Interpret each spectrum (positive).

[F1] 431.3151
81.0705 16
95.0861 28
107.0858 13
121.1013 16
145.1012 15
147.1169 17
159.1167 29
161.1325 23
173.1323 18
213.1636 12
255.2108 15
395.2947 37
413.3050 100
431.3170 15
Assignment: Peaks explained: 413.3050 C27H41O3+, 395.2947 C27H39O2+. Composition C27H43O4+; not identified further. Class: Steroids and steroid derivatives. Retention 294 s.

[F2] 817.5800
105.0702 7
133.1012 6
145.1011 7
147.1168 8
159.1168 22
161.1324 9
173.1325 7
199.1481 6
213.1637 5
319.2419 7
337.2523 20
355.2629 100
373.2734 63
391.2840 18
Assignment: Main product ions: 391.2840 C24H39O4+, 373.2734 C24H37O3+, 355.2629 C24H35O2+, 337.2523 C24H33O+, 161.1324 C12H17+, 159.1168 C12H15+. Composition C48H81O10+; not identified further. Class: Steroids and steroid derivatives. Retention 296 s.
Candidates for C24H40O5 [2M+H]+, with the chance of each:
- Muricholic acid, CC(CCC(=O)O)C1CCC2C3C(O)C(O)C4CC(O)CCC4(C)C3CCC12C (0.30)
- something else (0.70)

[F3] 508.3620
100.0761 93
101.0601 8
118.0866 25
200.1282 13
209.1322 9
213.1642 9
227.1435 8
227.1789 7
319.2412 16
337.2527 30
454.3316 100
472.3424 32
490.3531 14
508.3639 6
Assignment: Assigned ions: 490.3531 C29H48NO5+, 472.3424 C29H46NO4+, 454.3316 C29H44NO3+, 200.1282 C10H18NO3+, 118.0866 C5H12NO2+, 100.0761 C5H10NO+. Likely formula C29H49NO6 ([M+H]+, ion C29H50NO6+). Class: Steroids and steroid derivatives. Retention 297 s.

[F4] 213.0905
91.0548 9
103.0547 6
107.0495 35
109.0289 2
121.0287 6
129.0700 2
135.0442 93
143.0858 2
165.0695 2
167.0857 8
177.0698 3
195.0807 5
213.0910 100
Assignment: Fragment formulas: 135.0442 C8H7O2+, 107.0495 C7H7O+. Composition C14H13O2+; not identified further. Class: Stilbenes. Retention 297 s.

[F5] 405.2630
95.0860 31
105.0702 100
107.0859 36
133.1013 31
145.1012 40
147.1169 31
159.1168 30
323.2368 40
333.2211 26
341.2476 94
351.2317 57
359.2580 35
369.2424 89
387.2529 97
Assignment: Peaks explained: 387.2529 C24H35O4+, 369.2424 C24H33O3+, 341.2476 C23H33O2+, 105.0702 C8H9+. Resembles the [M+H]+ spectrum of 12-Ketolithocholic acid (CC(CCC(=O)O)C1CCC2C3CCC4CC(O)CCC4(C)C3CC(=O)C12C, m/z 391.2843); the precursor differs by +O -H2. Formula C24H36O5, [M+H]+. The scaffold is a hypothesis. Retention 302 s.

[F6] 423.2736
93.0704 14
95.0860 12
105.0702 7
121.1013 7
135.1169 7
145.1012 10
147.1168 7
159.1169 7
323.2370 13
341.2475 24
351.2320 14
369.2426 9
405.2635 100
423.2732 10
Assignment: Fragment formulas: 405.2635 C24H37O5+, 351.2320 C24H31O2+, 341.2475 C23H33O2+, 323.2370 C23H31O+, 95.0860 C7H11+, 93.0704 C7H9+. Likely formula C24H38O6 ([M+H]+, ion C24H39O6+). Retention 305 s.

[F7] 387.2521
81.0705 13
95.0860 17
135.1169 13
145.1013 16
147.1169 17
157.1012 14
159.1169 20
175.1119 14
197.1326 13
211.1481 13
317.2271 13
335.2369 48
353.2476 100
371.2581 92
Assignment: Peaks explained: 159.1169 C12H15+, 95.0860 C7H11+. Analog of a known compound (CC(CCC(=O)O)C1CCC2C3C(=O)CC4CC(=O)CCC4(C)C3CCC12C); mass difference -2.0157, -H2. That gives C24H34O4 ([M+H]+). Suggests two fewer hydrogens (one more ring or double bond). The link is tentative. May be an in-source fragment of F5. Retention 306 s.

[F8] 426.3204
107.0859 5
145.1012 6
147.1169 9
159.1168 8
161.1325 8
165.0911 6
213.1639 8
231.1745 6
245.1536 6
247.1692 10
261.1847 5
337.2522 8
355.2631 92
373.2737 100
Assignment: Fragments: 373.2737 C24H37O3+, 355.2631 C24H35O2+, 213.1639 C16H21+, 147.1169 C11H15+. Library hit: cholic acid; C24H40O5; [M+NH4]+; CC(CCC(=O)O)C1CCC2C3C(O)CC4CC(O)CCC4(C)C3CC(O)C12C. (Lipids and lipid-like molecules / Steroids and steroid derivatives). Retention 306 s.

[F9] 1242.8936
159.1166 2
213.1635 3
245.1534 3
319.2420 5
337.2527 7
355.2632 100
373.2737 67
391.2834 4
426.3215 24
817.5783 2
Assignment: No annotation. Retention 308 s.

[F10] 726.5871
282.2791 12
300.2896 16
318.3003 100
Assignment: Main product ions: 318.3003 C18H40NO3+, 300.2896 C18H38NO2+. Best ion formula, uncertain: C42H80NO8+. Retention 310 s.

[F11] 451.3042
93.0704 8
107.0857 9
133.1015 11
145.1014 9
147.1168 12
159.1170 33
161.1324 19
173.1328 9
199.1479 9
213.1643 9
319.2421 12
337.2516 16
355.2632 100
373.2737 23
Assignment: Fragments: 373.2737 C24H37O3+, 355.2632 C24H35O2+, 161.1324 C12H17+, 159.1170 C12H15+. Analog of Muricholic acid (CC(CCC(=O)O)C1CCC2C3C(O)C(O)C4CC(O)CCC4(C)C3CCC12C); mass difference +42.0106, +C2H2O. So [M+H]+ of C26H42O6. Retention 315 s.

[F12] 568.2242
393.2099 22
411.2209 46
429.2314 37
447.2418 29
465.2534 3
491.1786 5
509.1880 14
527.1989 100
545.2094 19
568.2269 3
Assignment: Unassigned. Retention 315 s.

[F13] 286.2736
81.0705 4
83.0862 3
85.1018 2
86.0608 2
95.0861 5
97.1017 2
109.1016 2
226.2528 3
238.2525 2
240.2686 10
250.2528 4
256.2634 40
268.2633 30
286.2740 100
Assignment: Assigned ions: 268.2633 C17H34NO+, 256.2634 C16H34NO+. Composition C17H36NO2+; not identified further. Retention 315 s.

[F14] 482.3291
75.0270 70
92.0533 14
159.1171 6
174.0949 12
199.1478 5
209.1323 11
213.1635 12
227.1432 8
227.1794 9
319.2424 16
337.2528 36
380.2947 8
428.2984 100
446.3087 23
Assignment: Main product ions: 446.3087 C27H44NO2S+, 428.2984 C27H42NOS+, 337.2528 C24H33O+, 319.2424 C24H31+, 92.0533 C3H10NS+, 75.0270 C3H7S+. Likely formula C27H47NO4S ([M+H]+, ion C27H48NO4S+). Class: Steroids and steroid derivatives. Retention 316 s.
Candidates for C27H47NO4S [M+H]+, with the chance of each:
- CSCCNC(=O)CCC(C)C1CCC2C3C(O)CC4CC(O)CCC4(C)C3CC(O)C12C (0.45)
- CSCCNC(=O)CCC(C)C1CCC2C3C(O)C(O)C4CC(O)CCC4(C)C3CCC12C (0.14)
- CSCCNC(=O)CCC(C)C1C(O)CC2C3C(O)CC4CC(O)CCC4(C)C3CCC21C (in silico) (0.03)
- something else (0.38)

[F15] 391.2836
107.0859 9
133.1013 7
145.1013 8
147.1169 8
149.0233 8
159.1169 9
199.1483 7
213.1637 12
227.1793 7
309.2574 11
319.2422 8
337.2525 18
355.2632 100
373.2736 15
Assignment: The precursor loses H2O (water) to 373.2736, H4O2 (two waters) to 355.2632. Neutral formula C24H40O5 ([M+H-H2O]+); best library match cholic acid, SMILES CC(CCC(=O)O)C1CCC2C3C(O)CC4CC(O)CCC4(C)C3CC(O)C12C. Class: Steroids and steroid derivatives. Retention 317 s.

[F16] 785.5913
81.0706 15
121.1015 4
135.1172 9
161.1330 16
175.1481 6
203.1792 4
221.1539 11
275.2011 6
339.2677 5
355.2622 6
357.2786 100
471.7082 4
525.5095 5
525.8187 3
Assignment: Fragment formulas: 357.2786 C24H37O2+, 161.1330 C12H17+, 81.0706 C6H9+. Composition C48H81O8+; not identified further. Class: Steroids and steroid derivatives. Retention 317 s.
Candidates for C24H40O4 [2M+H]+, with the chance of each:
- Hyodeoxycholic acid, CC(CCC(=O)O)C1CCC2C3CC(O)C4CC(O)CCC4(C)C3CCC12C (0.30)
- ChenoDeoxyCholic acid, CC(CCC(=O)O)C1CCC2C3C(O)CC4CC(O)CCC4(C)C3CCC12C (0.12)
- CC(CCC(=O)O)C1CCC2C3CCC4CC(O)CCC4(C)C3C(O)CC12C (0.06)
- 1beta,3alpha-Dihydroxy-5beta-cholan-24-oic Acid, CC(CCC(=O)O)C1CCC2C3CCC4CC(O)CC(O)C4(C)C3CCC12C (0.04)
- something else (0.48)

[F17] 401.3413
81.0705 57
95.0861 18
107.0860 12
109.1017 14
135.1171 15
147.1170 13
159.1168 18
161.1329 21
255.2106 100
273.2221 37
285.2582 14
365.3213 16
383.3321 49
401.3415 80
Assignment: Main product ions: 383.3321 C27H43O+, 255.2106 C19H27+, 81.0705 C6H9+. Composition C27H45O2+; not identified further. Class: Steroids and steroid derivatives. Retention 318 s.

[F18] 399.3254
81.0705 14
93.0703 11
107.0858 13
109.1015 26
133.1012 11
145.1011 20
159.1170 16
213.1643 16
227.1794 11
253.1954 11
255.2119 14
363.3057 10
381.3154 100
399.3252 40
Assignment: Peaks explained: 381.3154 C27H41O+, 213.1643 C16H21+, 159.1170 C12H15+, 145.1011 C11H13+, 109.1015 C8H13+, 81.0705 C6H9+. Composition C27H43O2+; not identified further. Class: Steroids and steroid derivatives. Retention 318 s.

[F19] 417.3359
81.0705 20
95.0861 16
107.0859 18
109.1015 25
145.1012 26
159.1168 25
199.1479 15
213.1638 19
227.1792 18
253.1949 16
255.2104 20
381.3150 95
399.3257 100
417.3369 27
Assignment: Composition C27H45O3+; not identified further. Class: Steroids and steroid derivatives. Retention 319 s.

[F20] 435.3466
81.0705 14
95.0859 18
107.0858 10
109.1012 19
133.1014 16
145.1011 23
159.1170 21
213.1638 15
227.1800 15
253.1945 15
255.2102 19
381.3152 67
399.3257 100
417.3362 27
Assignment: Fragments: 417.3362 C27H45O3+, 399.3257 C27H43O2+, 381.3152 C27H41O+. Composition C27H47O4+; not identified further. Class: Steroids and steroid derivatives. Retention 320 s.

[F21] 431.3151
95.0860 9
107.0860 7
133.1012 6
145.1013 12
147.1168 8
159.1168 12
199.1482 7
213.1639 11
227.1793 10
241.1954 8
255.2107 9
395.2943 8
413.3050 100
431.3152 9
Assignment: Fragment formulas: 413.3050 C27H41O3+, 159.1168 C12H15+, 145.1013 C11H13+. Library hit: CC(CCCC(CO)C(=O)O)C1CCC2C3C(O)CC4CC(O)CCC4(C)C3CC(O)C12C; C27H46O6; [M+H-2H2O]+. Retention 320 s.

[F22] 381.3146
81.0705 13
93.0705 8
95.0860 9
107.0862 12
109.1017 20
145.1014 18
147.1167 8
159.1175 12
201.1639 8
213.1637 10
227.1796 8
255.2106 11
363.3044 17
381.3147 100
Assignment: Assigned ions: 363.3044 C27H39+, 145.1014 C11H13+, 109.1017 C8H13+. Composition C27H41O+; not identified further. Class: Steroids and steroid derivatives. Possibly formed in the source. Retention 320 s.

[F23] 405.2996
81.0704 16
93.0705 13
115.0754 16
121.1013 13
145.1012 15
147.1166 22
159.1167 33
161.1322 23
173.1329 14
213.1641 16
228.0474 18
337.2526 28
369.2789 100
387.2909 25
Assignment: Peaks explained: 369.2789 C25H37O2+, 337.2526 C24H33O+, 159.1167 C12H15+. Composition C25H41O4+; not identified further. Class: Steroids and steroid derivatives. Retention 321 s.

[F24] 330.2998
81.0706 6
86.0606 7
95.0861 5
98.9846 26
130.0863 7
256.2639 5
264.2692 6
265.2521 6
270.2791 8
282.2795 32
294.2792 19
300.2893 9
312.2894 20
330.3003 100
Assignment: Composition C19H40NO3+; not identified further. Retention 323 s.

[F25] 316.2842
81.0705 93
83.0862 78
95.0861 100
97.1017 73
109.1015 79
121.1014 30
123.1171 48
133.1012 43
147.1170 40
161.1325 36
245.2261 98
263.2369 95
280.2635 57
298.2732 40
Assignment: Assigned ions: 263.2369 C18H31O+, 245.2261 C18H29+, 95.0861 C7H11+, 81.0705 C6H9+. Composition C18H38NO3+; not identified further. Retention 323 s.

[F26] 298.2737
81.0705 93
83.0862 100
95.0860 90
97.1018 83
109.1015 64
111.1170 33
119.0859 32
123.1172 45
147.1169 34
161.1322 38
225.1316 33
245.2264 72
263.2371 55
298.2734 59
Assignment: Peaks explained: 95.0860 C7H11+, 83.0862 C6H11+, 81.0705 C6H9+. Composition C18H36NO2+; not identified further. Class: Fatty Acyls. Retention 323 s.
Candidates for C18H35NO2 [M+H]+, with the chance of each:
- CCCCCCCCCC(=O)CCCCCCCC(N)=O (in silico) (0.17)
- 8-(3-octyloxiran-2-yl)octanamide, CCCCCCCCC1OC1CCCCCCCC(N)=O (0.04)
- something else (0.79)

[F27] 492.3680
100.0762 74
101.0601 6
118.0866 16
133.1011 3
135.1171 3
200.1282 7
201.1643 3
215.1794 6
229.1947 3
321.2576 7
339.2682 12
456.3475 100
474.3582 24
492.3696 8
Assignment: Assigned ions: 474.3582 C29H48NO4+, 456.3475 C29H46NO3+. Level 3: C29H49NO5 | [M+H]+ | Val-DCA or isomer | CC(C)C(NC(=O)CCC(C)C1CCC2C3CCC4CC(O)CCC4(C)C3CC(O)C12C)C(=O)O Could also be Val-UDCA (CC(C)C(NC(=O)CCC(C)C1CCC2C3C(O)CC4CC(O)CCC4(C)C3CCC12C)C(=O)O). Retention 324 s.

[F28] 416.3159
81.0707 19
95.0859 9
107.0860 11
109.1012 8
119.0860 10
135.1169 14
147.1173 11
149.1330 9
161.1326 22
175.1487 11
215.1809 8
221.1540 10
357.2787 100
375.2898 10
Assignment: Peaks explained: 357.2787 C24H37O2+, 161.1326 C12H17+. Composition C26H42NO3+; not identified further. Class: Steroids and steroid derivatives. Retention 325 s.

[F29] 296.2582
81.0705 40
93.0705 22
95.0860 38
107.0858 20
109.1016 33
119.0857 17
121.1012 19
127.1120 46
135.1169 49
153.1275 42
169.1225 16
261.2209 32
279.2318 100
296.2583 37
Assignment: Fragment formulas: 279.2318 C18H31O2+, 135.1169 C10H15+, 127.1120 C8H15O+. Composition C18H34NO2+; not identified further. Retention 327 s.

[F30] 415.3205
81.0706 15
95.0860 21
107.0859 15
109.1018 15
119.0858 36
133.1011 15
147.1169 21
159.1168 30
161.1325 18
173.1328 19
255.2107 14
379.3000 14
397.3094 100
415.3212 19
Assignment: Fragment formulas: 397.3094 C27H41O2+, 173.1328 C13H17+, 159.1168 C12H15+, 147.1169 C11H15+, 119.0858 C9H11+, 95.0860 C7H11+. Composition C27H43O3+; not identified further. Retention 331 s.

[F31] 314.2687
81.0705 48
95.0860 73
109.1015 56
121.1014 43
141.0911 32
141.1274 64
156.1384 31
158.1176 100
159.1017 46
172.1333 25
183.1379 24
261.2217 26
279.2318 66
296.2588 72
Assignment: Main product ions: 296.2588 C18H34NO2+, 279.2318 C18H31O2+, 158.1176 C8H16NO2+, 95.0860 C7H11+. Composition C18H36NO3+; not identified further. Class: Fatty Acyls. Retention 332 s.

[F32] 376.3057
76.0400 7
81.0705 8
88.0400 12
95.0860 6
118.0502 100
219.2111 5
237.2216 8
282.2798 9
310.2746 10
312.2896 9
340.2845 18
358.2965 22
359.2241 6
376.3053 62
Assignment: Fragment formulas: 358.2965 C20H40NO4+, 340.2845 C20H38NO3+, 118.0502 C4H8NO3+. Likely formula C20H41NO5 ([M+H]+, ion C20H42NO5+). Class: Carboxylic acids and derivatives. Retention 335 s.
Candidates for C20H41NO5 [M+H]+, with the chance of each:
- CCCCCCCCCCCCCCC(O)C(O)C(CO)NCC(=O)O (in silico) (0.17)
- something else (0.83)

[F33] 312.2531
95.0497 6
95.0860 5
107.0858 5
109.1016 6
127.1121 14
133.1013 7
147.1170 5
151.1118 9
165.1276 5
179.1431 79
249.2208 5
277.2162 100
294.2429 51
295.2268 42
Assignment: Composition C18H34NO3+; not identified further. Class: Hydroxy acids and derivatives. Retention 336 s.

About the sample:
Organism or sample type: Mus musculus
MS platform: Q Exactive
Study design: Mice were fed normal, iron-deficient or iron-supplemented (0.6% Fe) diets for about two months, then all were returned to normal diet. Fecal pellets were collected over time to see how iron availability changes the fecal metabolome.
Sample metadata: extract: methanol-water (4:1); health: healthy; time: day 61; method: C18 reverse phase, ESI positive, Q Exactive, microflow; treatment: iron-deficient diet; material: feces
Data set: 09182020 Mouse diet study microflow
